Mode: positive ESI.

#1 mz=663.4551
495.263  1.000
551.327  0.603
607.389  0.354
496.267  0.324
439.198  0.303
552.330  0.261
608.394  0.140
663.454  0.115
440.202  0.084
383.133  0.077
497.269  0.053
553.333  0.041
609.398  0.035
Neutral formula C42H63O4P ([M+H]+); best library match Tris(2,4-di-tert-butylphenyl)phosphate, SMILES CC(C)(C)c1ccc(OP(=O)(Oc2ccc(C(C)(C)C)cc2C(C)(C)C)Oc2ccc(C(C)(C)C)cc2C(C)(C)C)c(C(C)(C)C)c1. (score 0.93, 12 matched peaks). Elutes at 10.1 min.

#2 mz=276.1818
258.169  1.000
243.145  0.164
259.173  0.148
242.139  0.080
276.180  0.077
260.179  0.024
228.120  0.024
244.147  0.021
Best formula C13H25NO5 as [M+H]+; not identified further. Elutes at 5.0 min.

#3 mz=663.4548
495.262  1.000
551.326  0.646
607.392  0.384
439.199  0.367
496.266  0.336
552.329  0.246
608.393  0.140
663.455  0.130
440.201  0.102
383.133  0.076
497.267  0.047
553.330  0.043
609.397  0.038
Composition C42H64O4P+; not identified further. Likely class: Organic phosphoric acids and derivatives. Confidence 0.95. Elutes at 10.1 min.

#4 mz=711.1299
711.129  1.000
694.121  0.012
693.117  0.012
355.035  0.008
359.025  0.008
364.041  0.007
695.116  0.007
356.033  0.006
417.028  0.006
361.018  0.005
C22H25F2N8O17+ fits the precursor and fragments; [M+H]+ of C22H24F2N8O17. Structure not assigned. Elutes at 6.9 min.

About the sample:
Source: Rivulariaceae (cyanobacteria)
Acquired on: maXis
Method: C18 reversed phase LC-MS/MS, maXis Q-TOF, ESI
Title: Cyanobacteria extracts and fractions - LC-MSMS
